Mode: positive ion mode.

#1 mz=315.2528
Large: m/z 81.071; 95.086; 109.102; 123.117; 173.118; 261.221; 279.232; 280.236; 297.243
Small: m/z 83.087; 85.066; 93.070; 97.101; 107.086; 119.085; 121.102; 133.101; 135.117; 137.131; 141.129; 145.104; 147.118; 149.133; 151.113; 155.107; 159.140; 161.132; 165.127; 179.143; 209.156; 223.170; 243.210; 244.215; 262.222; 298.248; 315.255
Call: Ion formula C18H35O4+; adduct and structure open. Estimated probability 1.00. Elutes at 5.8 min.
Annotated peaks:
  81.071 = C6H9+
  95.086 = C7H11+
  97.101 = C7H13+
  109.102 = C8H13+
  121.102 = C9H13+ (loss of C9H22O4)
  123.117 = C9H15+ (loss of C9H20O4)
  135.117 = C10H15+ (loss of C8H20O4)
  149.133 = C11H17+ (loss of C7H18O4)
  155.107 = C9H15O2+ (loss of C9H20O2)
  161.132 = C12H17+ (loss of C6H18O4)
  165.127 = C11H17O+ (loss of C7H18O3)
  173.118 = C9H17O3+ (loss of C9H18O)
  243.210 = C18H27+ (loss of H8O4)
  261.221 = C18H29O+ (loss of 3 H2O)
  279.232 = C18H31O2+ (loss of 2 H2O)
  297.243 = C18H33O3+ (loss of H2O)
  315.255 = C18H35O4+ (precursor)

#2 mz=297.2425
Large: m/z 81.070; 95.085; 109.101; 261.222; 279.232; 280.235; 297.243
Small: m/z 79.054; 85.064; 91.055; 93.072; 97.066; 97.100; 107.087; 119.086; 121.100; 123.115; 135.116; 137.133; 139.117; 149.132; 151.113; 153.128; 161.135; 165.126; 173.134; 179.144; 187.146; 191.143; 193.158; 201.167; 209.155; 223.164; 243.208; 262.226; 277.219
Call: Ion formula C18H33O3+; adduct and structure open. Estimated probability 1.00. Elutes at 5.8 min.
Annotated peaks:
  79.054 = C6H7+
  81.070 = C6H9+
  85.064 = C5H9O+
  95.085 = C7H11+
  109.101 = C8H13+ (loss of C10H20O3)
  119.086 = C9H11+ (loss of C9H22O3)
  121.100 = C9H13+ (loss of C9H20O3)
  135.116 = C10H15+ (loss of C8H18O3)
  137.133 = C10H17+ (loss of C8H16O3)
  149.132 = C11H17+ (loss of C7H16O3)
  153.128 = C10H17O+ (loss of C8H16O2)
  261.222 = C18H29O+ (loss of 2 H2O)
  279.232 = C18H31O2+ (loss of H2O)
  297.243 = C18H33O3+ (precursor)

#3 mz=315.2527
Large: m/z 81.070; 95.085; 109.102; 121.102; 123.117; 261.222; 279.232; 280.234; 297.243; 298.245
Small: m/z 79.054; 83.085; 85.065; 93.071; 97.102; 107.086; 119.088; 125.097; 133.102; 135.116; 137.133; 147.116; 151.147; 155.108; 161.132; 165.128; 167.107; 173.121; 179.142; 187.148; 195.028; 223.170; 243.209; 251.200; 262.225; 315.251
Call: Ion formula C18H35O4+; adduct and structure open. Estimated probability 1.00. Elutes at 5.8 min.
Annotated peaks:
  79.054 = C6H7+
  81.070 = C6H9+
  83.085 = C6H11+
  85.065 = C5H9O+
  95.085 = C7H11+
  97.102 = C7H13+
  107.086 = C8H11+
  109.102 = C8H13+
  121.102 = C9H13+ (loss of C9H22O4)
  123.117 = C9H15+ (loss of C9H20O4)
  133.102 = C10H13+ (loss of C8H22O4)
  135.116 = C10H15+ (loss of C8H20O4)
  137.133 = C10H17+ (loss of C8H18O4)
  147.116 = C11H15+ (loss of C7H20O4)
  161.132 = C12H17+ (loss of C6H18O4)
  165.128 = C11H17O+ (loss of C7H18O3)
  251.200 = C16H27O2+ (loss of C2H8O2)
  261.222 = C18H29O+ (loss of 3 H2O)
  279.232 = C18H31O2+ (loss of 2 H2O)
  297.243 = C18H33O3+ (loss of H2O)
  315.251 = C18H35O4+ (precursor)

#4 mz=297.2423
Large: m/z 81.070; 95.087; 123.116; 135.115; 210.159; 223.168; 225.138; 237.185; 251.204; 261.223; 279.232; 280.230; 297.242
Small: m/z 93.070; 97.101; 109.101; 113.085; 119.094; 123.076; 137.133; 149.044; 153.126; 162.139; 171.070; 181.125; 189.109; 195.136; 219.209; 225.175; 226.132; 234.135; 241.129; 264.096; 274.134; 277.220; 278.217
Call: Ion formula C18H33O3+; adduct and structure open. Estimated probability 1.00. Elutes at 5.8 min.
Annotated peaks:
  81.070 = C6H9+
  93.070 = C7H9+
  97.101 = C7H13+
  109.101 = C8H13+ (loss of C10H20O3)
  123.116 = C9H15+ (loss of C9H18O3)
  137.133 = C10H17+ (loss of C8H16O3)
  223.168 = C14H23O2+ (loss of C4H10O)
  237.185 = C15H25O2+ (loss of C3H8O)
  261.223 = C18H29O+ (loss of 2 H2O)
  279.232 = C18H31O2+ (loss of H2O)
  297.242 = C18H33O3+ (precursor)

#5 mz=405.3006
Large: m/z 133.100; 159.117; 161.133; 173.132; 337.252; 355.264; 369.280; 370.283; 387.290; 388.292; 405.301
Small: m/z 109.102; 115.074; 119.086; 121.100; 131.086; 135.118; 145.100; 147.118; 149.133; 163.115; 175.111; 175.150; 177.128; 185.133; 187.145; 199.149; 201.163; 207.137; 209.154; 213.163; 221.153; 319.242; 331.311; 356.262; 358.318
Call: Ion C25H41O4+, likely [M+H]+ of C25H40O4; structure open. Likely class: Steroids and steroid derivatives. Estimated probability 0.96. Elutes at 6.1 min.
Annotated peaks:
  119.086 = C9H11+
  131.086 = C10H11+
  147.118 = C11H15+
  149.133 = C11H17+
  159.117 = C12H15+
  161.133 = C12H17+
  173.132 = C13H17+
  175.111 = C12H15O+
  177.128 = C12H17O+
  185.133 = C14H17+
  199.149 = C15H19+
  207.137 = C13H19O2+ (loss of C12H22O2)
  209.154 = C13H21O2+ (loss of C12H20O2)
  213.163 = C16H21+ (loss of C9H20O4)
  221.153 = C14H21O2+ (loss of C11H20O2)
  319.242 = C24H31+ (loss of CH10O4)
  337.252 = C24H33O+ (loss of CH8O3)
  355.264 = C24H35O2+ (loss of CH6O2)
  369.280 = C25H37O2+ (loss of 2 H2O)
  387.290 = C25H39O3+ (loss of H2O)
  405.301 = C25H41O4+ (precursor)

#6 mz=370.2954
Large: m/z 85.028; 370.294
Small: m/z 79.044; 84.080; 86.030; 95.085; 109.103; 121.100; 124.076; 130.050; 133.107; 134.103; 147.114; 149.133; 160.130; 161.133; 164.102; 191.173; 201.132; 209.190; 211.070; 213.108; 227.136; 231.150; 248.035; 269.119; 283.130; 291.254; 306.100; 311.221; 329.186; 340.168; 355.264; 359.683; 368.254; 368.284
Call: Ion formula C21H40NO4+; adduct and structure open. Estimated probability 0.94. Elutes at 6.3 min.
Annotated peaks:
  84.080 = C5H10N+
  85.028 = C4H5O2+
  95.085 = C7H11+
  121.100 = C9H13+
  124.076 = C7H10NO+
  130.050 = C5H8NO3+
  149.133 = C11H17+
  161.133 = C12H17+
  209.190 = C14H25O+ (loss of C7H15NO3)
  291.254 = C16H35O4+ (loss of C5H5N)
  311.221 = C18H31O4+ (loss of C3H9N)
  370.294 = C21H40NO4+ (precursor)

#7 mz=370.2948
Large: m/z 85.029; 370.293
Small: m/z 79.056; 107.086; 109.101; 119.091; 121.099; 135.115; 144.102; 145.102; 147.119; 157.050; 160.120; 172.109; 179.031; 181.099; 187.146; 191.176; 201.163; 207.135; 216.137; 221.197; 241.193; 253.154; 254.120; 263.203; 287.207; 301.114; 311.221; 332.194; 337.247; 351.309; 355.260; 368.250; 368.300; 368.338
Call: CAR 14:1, C21H39NO4, [M+H]+; acylcarnitine by its class-specific fragments. The chain is known only by its carbons and double bonds. Elutes at 6.3 min.
Annotated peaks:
  85.029 = C4H5O2+
  107.086 = C8H11+
  109.101 = C8H13+
  144.102 = C7H14NO2+
  145.102 = C11H13+
  157.050 = C7H9O4+
  201.163 = C15H21+ (loss of C6H19NO4)
  311.221 = C18H31O4+ (loss of C3H9N)
  370.293 = C21H40NO4+ (precursor)

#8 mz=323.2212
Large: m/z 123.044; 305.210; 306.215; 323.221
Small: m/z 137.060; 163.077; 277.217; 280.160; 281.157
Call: Ion C19H31O4+, likely [M+H]+ of C19H30O4; structure open. Estimated probability 0.94. Elutes at 6.4 min.
Chance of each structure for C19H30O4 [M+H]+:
  17% O=C(O)CCCCCCCCCCCCc1cc(O)cc(O)c1 (in silico)
  83% none of these
Annotated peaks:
  123.044 = C7H7O2+
  137.060 = C8H9O2+ (loss of C11H22O2)
  277.217 = C18H29O2+ (loss of CH2O2)
  305.210 = C19H29O3+ (loss of H2O)
  323.221 = C19H31O4+ (precursor)

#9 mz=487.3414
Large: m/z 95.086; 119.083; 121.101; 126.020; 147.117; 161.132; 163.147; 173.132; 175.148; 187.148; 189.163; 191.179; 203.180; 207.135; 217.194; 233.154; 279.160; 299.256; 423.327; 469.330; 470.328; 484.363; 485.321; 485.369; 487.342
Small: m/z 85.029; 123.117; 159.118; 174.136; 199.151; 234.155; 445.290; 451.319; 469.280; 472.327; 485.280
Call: Ion C30H47O5+, likely [M+H]+ of C30H46O5; structure open. Likely class: Prenol lipids. Estimated probability 0.94. Elutes at 6.4 min.
Chance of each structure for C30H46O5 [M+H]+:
  19% CC1(C(=O)O)CCC2(C(=O)O)CCC3(C)C(=CCC4C5(C)CCC(O)C(C)(C)C5CCC43C)C2C1
  81% none of these
Annotated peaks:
  85.029 = C4H5O2+
  95.086 = C7H11+
  121.101 = C9H13+
  123.117 = C9H15+
  147.117 = C11H15+
  159.118 = C12H15+
  161.132 = C12H17+
  163.147 = C12H19+
  173.132 = C13H17+
  175.148 = C13H19+
  187.148 = C14H19+
  189.163 = C14H21+
  191.179 = C14H23+
  203.180 = C15H23+
  217.194 = C16H25+
  233.154 = C15H21O2+
  279.160 = C16H23O4+
  423.327 = C29H43O2+ (loss of CH2O2 + H2O)
  451.319 = C30H43O3+ (loss of 2 H2O)
  469.330 = C30H45O4+ (loss of H2O)
  487.342 = C30H47O5+ (precursor)

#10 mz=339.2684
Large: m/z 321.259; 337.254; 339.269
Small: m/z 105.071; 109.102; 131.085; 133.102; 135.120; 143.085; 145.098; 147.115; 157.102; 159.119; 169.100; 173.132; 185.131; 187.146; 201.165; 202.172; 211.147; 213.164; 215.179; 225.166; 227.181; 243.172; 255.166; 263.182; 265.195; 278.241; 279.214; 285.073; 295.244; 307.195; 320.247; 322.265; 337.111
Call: Ion formula C24H35O+; adduct and structure open. Estimated probability 0.93. Elutes at 6.5 min.
Chance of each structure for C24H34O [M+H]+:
  10% C=C1CC2(CC)C(CCC23OCCC3=C)C2CCC3=CCCCC3C12
  7% C=C1CC2(C)C(CCC23OCCC3=CC)C2CCC3=CCCCC3C12
  6% C=C1CC2(CC)C(CCC23OCCC3=C)C2CCC3C=CCCC3C12
  4% C=C1CCC2(CCC3C4C=CC5=CC(C)CCC5(C)C4CCC32C)O1
  73% none of these
Annotated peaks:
  109.102 = C8H13+
  133.102 = C10H13+
  143.085 = C11H11+ (loss of C13H24O)
  157.102 = C12H13+ (loss of C12H22O)
  173.132 = C13H17+ (loss of C11H18O)
  211.147 = C16H19+ (loss of C8H16O)
  213.164 = C16H21+ (loss of C8H14O)
  215.179 = C16H23+ (loss of C8H12O)
  265.195 = C20H25+ (loss of C4H10O)
  321.259 = C24H33+ (loss of H2O)
  339.269 = C24H35O+ (precursor)

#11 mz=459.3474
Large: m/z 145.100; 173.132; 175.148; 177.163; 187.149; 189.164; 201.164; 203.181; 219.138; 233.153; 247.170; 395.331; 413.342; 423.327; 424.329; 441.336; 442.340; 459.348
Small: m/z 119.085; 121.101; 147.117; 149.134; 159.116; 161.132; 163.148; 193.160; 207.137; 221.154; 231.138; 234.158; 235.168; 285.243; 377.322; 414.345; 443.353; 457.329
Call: Ion formula C29H47O4+; adduct and structure open. Likely class: Prenol lipids. Estimated probability 1.00. Elutes at 6.5 min.
Annotated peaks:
  119.085 = C9H11+
  121.101 = C9H13+
  145.100 = C11H13+
  147.117 = C11H15+
  159.116 = C12H15+
  161.132 = C12H17+
  163.148 = C12H19+
  173.132 = C13H17+
  175.148 = C13H19+
  177.163 = C13H21+
  187.149 = C14H19+
  189.164 = C14H21+
  193.160 = C13H21O+
  201.164 = C15H21+
  207.137 = C13H19O2+
  219.138 = C14H19O2+
  221.154 = C14H21O2+
  231.138 = C15H19O2+
  233.153 = C15H21O2+
  235.168 = C15H23O2+
  247.170 = C16H23O2+
  285.243 = C17H33O3+ (loss of C12H14O)
  395.331 = C28H43O+ (loss of CH2O2 + H2O)
  413.342 = C28H45O2+ (loss of CH2O2)
  423.327 = C29H43O2+ (loss of 2 H2O)
  441.336 = C29H45O3+ (loss of H2O)
  459.348 = C29H47O4+ (precursor)

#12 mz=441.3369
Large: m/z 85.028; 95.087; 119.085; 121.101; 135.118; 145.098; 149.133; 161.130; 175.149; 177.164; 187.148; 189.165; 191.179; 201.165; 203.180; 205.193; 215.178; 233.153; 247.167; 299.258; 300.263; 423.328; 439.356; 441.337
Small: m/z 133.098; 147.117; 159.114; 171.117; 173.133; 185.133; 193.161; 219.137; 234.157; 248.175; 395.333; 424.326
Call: Ion formula C29H45O3+; adduct and structure open. Estimated probability 0.99. Elutes at 6.5 min.
Annotated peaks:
  85.028 = C4H5O2+
  119.085 = C9H11+
  121.101 = C9H13+
  135.118 = C10H15+
  147.117 = C11H15+
  149.133 = C11H17+
  171.117 = C13H15+
  173.133 = C13H17+
  177.164 = C13H21+
  185.133 = C14H17+
  187.148 = C14H19+
  189.165 = C14H21+
  191.179 = C14H23+
  203.180 = C15H23+
  233.153 = C15H21O2+
  299.258 = C18H35O3+ (loss of C11H10)
  395.333 = C28H43O+ (loss of CH2O2)
  441.337 = C29H45O3+ (precursor)

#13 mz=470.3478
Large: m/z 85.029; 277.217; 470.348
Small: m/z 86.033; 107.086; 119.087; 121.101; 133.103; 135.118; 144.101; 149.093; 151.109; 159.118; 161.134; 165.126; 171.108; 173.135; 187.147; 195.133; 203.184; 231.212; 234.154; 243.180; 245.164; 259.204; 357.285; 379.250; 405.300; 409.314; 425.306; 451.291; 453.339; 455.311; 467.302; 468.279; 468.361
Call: CAR 19:2;O2, C26H47NO6, [M+H]+; acylcarnitine by its class-specific fragments. Elutes at 6.6 min.
Annotated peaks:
  85.029 = C4H5O2+
  107.086 = C8H11+
  121.101 = C9H13+
  135.118 = C10H15+
  144.101 = C7H14NO2+
  165.126 = C11H17O+
  231.212 = C17H27+
  277.217 = C18H29O2+ (loss of C8H19NO4)
  405.300 = C25H41O4+ (loss of CH7NO2)
  470.348 = C26H48NO6+ (precursor)

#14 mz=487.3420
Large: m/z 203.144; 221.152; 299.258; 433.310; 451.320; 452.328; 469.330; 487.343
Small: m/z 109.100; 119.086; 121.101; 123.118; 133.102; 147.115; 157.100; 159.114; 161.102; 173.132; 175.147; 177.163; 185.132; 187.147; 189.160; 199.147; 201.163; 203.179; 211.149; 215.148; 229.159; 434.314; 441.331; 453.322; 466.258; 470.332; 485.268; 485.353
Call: Ion formula C30H47O5+; adduct and structure open. Estimated probability 1.00. Elutes at 6.6 min.
Annotated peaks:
  119.086 = C9H11+
  121.101 = C9H13+
  133.102 = C10H13+
  157.100 = C12H13+
  173.132 = C13H17+
  177.163 = C13H21+
  185.132 = C14H17+
  201.163 = C15H21+
  203.179 = C15H23+
  211.149 = C16H19+
  229.159 = C16H21O+
  299.258 = C18H35O3+ (loss of C12H12O2)
  433.310 = C30H41O2+ (loss of 3 H2O)
  451.320 = C30H43O3+ (loss of 2 H2O)
  452.328 = C30H44O3+•
  469.330 = C30H45O4+ (loss of H2O)
  487.343 = C30H47O5+ (precursor)

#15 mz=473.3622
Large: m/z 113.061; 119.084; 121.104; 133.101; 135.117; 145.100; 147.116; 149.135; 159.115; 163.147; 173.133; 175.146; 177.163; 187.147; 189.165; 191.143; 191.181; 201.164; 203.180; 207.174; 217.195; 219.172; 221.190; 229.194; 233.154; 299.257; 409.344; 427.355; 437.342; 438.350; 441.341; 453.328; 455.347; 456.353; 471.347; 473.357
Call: Ion formula C30H49O4+; adduct and structure open. Estimated probability 1.00. Elutes at 6.7 min.
Chance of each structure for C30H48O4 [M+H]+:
  20% Echinocystic acid, CC1(C)CCC2(C(=O)O)C(O)CC3(C)C(=CCC4C5(C)CCC(O)C(C)(C)C5CCC43C)C2C1
  7% CC1(C(=O)O)CCC2(C)CCC3(C)C(=CC(O)C4C5(C)CCC(O)C(C)(C)C5CCC43C)C2C1
  7% Triptotriterpenic acid A, CC1(C(=O)O)CC(O)C2(C)CCC3(C)C(=CCC4C5(C)CCC(O)C(C)(C)C5CCC43C)C2C1
  3% Triptotriterpenic acid C, CC1C(C(=O)O)CC(O)C2(C)CCC3(C)C(=CCC4C5(C)CCC(O)C(C)(C)C5CCC43C)C12
  63% none of these
Annotated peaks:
  113.061 = C6H9O2+
  133.101 = C10H13+
  135.117 = C10H15+
  173.133 = C13H17+
  187.147 = C14H19+
  191.143 = C13H19O+
  201.164 = C15H21+
  203.180 = C15H23+
  207.174 = C14H23O+
  217.195 = C16H25+
  221.190 = C15H25O+
  229.194 = C17H25+
  233.154 = C15H21O2+
  299.257 = C18H35O3+ (loss of C12H14O)
  437.342 = C30H45O2+ (loss of 2 H2O)
  438.350 = C30H46O2+•

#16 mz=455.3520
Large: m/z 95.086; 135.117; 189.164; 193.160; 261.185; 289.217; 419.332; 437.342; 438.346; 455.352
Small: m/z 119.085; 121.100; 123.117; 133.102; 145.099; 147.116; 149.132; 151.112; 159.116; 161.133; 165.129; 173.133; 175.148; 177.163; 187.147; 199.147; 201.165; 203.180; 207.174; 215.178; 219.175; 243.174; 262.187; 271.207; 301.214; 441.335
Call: Ion formula C30H47O3+; adduct and structure open. Likely class: Prenol lipids. Estimated probability 1.00. Elutes at 6.8 min.
Annotated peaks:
  95.086 = C7H11+
  119.085 = C9H11+
  121.100 = C9H13+
  123.117 = C9H15+
  133.102 = C10H13+
  135.117 = C10H15+
  149.132 = C11H17+
  151.112 = C10H15O+
  159.116 = C12H15+
  161.133 = C12H17+
  173.133 = C13H17+
  175.148 = C13H19+
  177.163 = C13H21+
  189.164 = C14H21+
  193.160 = C13H21O+
  199.147 = C15H19+
  201.165 = C15H21+
  203.180 = C15H23+
  207.174 = C14H23O+
  219.175 = C15H23O+
  243.174 = C17H23O+
  261.185 = C17H25O2+ (loss of C13H22O)
  289.217 = C19H29O2+ (loss of C11H18O)
  419.332 = C30H43O+ (loss of 2 H2O)
  437.342 = C30H45O2+ (loss of H2O)
  441.335 = C29H45O3+ (loss of CH2)
  455.352 = C30H47O3+ (precursor)

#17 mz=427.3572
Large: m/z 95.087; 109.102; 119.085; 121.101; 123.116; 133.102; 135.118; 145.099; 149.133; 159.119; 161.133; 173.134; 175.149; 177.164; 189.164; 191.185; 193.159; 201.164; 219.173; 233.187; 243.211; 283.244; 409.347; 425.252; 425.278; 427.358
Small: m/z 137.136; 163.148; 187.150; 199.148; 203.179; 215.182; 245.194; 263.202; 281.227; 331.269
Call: Ion formula C29H47O2+; adduct and structure open. Estimated probability 0.99. Elutes at 6.8 min.
Chance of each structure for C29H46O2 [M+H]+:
  10% CC1(C)CCC2(O)CCC3(C)C(=CCC4C5(C)CCC(=O)C(C)(C)C5CCC43C)C2C1
  8% CC(C)=CC(=O)CC(C)C1CCC2C3CC=C4C(C)(C)C(O)CCC4(C)C3CCC12C
  6% CC1CCC2(C=O)CCC3(C)C(=CCC4C5(C)CCC(O)C(C)(C)C5CCC43C)C2C1
  76% none of these
Annotated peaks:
  119.085 = C9H11+
  121.101 = C9H13+
  133.102 = C10H13+
  149.133 = C11H17+
  161.133 = C12H17+
  163.148 = C12H19+
  177.164 = C13H21+
  189.164 = C14H21+
  193.159 = C13H21O+
  199.148 = C15H19+
  201.164 = C15H21+
  203.179 = C15H23+
  219.173 = C15H23O+
  243.211 = C18H27+ (loss of C11H20O2)
  263.202 = C17H27O2+ (loss of C12H20)
  281.227 = C21H29+ (loss of C8H18O2)
  409.347 = C29H45O+ (loss of H2O)
  427.358 = C29H47O2+ (precursor)

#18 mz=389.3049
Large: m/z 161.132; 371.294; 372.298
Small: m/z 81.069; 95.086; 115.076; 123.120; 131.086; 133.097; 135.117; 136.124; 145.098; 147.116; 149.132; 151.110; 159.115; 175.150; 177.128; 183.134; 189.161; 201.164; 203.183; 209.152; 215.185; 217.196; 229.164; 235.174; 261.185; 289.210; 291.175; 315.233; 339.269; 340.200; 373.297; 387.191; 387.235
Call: Ion formula C25H41O3+; adduct and structure open. Likely class: Steroids and steroid derivatives. Estimated probability 1.00. Elutes at 6.9 min.
Annotated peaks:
  81.069 = C6H9+
  135.117 = C10H15+
  147.116 = C11H15+
  161.132 = C12H17+
  201.164 = C15H21+ (loss of C10H20O3)
  371.294 = C25H39O2+ (loss of H2O)

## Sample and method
Mass spectrometer: maXis
Study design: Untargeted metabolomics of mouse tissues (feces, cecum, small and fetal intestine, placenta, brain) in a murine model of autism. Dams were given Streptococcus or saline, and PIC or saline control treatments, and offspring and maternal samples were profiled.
Sample metadata: run type: pooled QC
Title: CalTech murine model autism study
MassIVE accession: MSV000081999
